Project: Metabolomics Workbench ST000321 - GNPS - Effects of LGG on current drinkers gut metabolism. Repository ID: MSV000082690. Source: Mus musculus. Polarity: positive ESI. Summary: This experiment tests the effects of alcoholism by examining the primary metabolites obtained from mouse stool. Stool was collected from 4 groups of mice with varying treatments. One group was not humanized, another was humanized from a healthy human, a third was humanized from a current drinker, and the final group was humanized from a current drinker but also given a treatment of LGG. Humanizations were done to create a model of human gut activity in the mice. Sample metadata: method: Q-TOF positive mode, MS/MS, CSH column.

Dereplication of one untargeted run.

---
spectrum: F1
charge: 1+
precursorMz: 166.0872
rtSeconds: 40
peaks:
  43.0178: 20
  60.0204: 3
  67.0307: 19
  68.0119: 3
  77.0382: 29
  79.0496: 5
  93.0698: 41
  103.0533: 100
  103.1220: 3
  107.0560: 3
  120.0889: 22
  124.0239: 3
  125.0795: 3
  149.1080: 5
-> Composition C9H12NO2+; not identified further. (p = 0.94).
Annotated peaks: 43.0178: C2H3O+ loss of C7H9NO; 77.0382: C6H5+ loss of C3H7NO2; 93.0698: C7H9+ loss of C2H3NO2; 103.0533: C8H7+ loss of CH5NO2

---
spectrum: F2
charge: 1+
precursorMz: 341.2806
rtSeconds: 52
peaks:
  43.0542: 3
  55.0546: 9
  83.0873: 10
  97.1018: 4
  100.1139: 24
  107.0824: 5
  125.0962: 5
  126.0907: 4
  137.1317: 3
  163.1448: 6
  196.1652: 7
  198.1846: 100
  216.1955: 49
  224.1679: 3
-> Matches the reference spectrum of CUDA (internal standard). Formula C19H36N2O3, ion [M+H]+, structure O=C(O)CCCCCCCCCCCNC(=O)NC1CCCCC1. The spectrum does not place double bonds or branches. Belongs to Lipids and lipid-like molecules / Fatty Acyls.
Annotated peaks: 55.0546: C4H7+; 97.1018: C7H13+; 198.1846: C12H24NO+ loss of C7H13NO2; 216.1955: C12H26NO2+ loss of C7H11NO

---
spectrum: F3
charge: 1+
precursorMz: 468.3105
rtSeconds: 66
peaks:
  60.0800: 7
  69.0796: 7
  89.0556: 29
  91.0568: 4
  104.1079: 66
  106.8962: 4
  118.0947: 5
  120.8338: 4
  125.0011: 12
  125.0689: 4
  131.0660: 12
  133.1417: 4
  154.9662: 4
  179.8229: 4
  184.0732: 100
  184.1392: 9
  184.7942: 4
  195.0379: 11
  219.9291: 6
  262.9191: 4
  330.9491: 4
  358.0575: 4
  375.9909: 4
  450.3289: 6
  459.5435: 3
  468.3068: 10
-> Fragments are those of a lysophosphatidylcholine. Mass fits LPC 14:0, C22H46NO7P, as [M+H]+. The spectrum gives chain length, not branching or attachment site.
Annotated peaks: 60.0800: C3H10N+; 184.0732: C5H15NO4P+; 468.3068: C22H47NO7P+ precursor

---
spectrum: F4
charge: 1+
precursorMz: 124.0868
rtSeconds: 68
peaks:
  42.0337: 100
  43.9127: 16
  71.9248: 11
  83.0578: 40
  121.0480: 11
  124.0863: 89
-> Composition C6H10N3+; not identified further. Likely class: Organonitrogen compounds. (p = 0.96).
Annotated peaks: 42.0337: C2H4N+ loss of C4H6N2; 124.0863: C6H10N3+ precursor

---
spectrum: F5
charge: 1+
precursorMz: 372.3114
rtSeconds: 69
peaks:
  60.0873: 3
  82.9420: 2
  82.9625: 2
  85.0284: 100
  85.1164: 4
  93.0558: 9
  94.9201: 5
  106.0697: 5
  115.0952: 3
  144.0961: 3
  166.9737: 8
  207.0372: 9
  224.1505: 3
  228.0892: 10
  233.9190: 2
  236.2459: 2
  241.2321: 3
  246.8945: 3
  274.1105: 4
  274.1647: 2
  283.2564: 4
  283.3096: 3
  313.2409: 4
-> Composition C21H42NO4+; not identified further. Likely class: Fatty Acyls. (p = 0.98).
Annotated peaks: 85.0284: C4H5O2+

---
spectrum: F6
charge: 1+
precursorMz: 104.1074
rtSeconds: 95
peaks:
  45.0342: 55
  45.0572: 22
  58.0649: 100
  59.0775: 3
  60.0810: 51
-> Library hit: Choline; C5H14NO; [M]+; OCC[N+](C)(C)C. Stereochemistry is not determined. Compound class: Organic nitrogen compounds > Organonitrogen compounds.
Annotated peaks: 45.0342: C2H5O+ loss of C3H9N; 58.0649: C3H8N+ dimethyliminium; 60.0810: C3H10N+ protonated trimethylamine

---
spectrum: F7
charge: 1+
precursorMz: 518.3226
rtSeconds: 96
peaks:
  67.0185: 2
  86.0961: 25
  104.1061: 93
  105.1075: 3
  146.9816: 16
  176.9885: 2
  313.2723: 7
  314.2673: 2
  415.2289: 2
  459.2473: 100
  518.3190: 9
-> Lipid LPC 16:0 (C24H50NO7P, [M+Na]+), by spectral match. The spectrum gives chain length, not branching or attachment site. Compound class: lysophosphatidylcholine.
Annotated peaks: 86.0961: C5H12N+; 104.1061: C5H14NO+; 146.9816: C2H5NaO4P+; 313.2723: C19H37O3+; 459.2473: C21H41NaO7P+ loss of C3H9N; 518.3190: C24H50NNaO7P+ precursor

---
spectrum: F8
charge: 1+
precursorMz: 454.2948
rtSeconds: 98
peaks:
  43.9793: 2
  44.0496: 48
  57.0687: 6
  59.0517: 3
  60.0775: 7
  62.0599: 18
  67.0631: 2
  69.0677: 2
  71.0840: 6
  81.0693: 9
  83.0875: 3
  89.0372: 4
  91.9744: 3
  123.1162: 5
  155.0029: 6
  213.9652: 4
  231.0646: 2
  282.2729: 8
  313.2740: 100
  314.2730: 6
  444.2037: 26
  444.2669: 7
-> Fragments are those of a lysophosphatidylethanolamine. Mass fits LPE 16:0, C21H44NO7P, as [M+H]+. The spectrum gives chain length, not branching or attachment site.
Annotated peaks: 44.0496: C2H6N+; 62.0599: C2H8NO+; 81.0693: C6H9+; 123.1162: C9H15+; 313.2740: C19H37O3+ loss of C2H8NO4P

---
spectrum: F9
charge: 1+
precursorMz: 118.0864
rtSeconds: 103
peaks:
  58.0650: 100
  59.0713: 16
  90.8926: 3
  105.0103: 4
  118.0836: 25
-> Composition C5H12NO2+; not identified further. Likely class: Carboxylic acids and derivatives. (p = 1.00).
Annotated peaks: 58.0650: C3H8N+ loss of C2H4O2

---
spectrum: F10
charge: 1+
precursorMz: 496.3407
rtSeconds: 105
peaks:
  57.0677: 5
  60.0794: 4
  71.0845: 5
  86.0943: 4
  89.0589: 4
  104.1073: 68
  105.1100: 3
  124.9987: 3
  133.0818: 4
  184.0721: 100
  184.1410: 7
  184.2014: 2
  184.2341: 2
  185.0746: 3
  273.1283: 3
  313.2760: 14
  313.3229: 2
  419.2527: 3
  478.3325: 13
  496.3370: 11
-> Fragments are those of a lysophosphatidylcholine. Mass fits LPC 16:0, C24H50NO7P, as [M+H]+.
Annotated peaks: 71.0845: C5H11+; 104.1073: C5H14NO+; 184.0721: C5H15NO4P+; 313.2760: C22H35N+•; 496.3370: C24H51NO7P+ precursor

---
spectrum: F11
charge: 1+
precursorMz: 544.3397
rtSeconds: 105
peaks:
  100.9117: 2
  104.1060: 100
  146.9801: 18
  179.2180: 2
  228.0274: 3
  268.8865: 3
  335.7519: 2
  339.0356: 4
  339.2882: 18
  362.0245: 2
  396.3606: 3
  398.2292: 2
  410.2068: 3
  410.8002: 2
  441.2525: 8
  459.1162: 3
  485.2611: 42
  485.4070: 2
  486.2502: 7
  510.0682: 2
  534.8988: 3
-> C26H52NNaO7P+; most likely C26H52NO7P as [M+Na]+. No structure assigned. Likely class: Glycerophospholipids. (p = 0.95).
Annotated peaks: 104.1060: C5H14NO+; 339.2882: C21H39O3+; 485.2611: C23H43NaO7P+ loss of C3H9N

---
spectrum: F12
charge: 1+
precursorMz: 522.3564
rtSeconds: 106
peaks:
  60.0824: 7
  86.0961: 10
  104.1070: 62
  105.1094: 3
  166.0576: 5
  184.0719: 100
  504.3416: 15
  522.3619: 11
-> [M+H]+ of LPC 18:1, C26H52NO7P (rule-based lipid annotation).
Annotated peaks: 86.0961: C5H12N+; 104.1070: C5H14NO+; 184.0719: C5H15NO4P+; 504.3416: C26H51NO6P+ loss of H2O
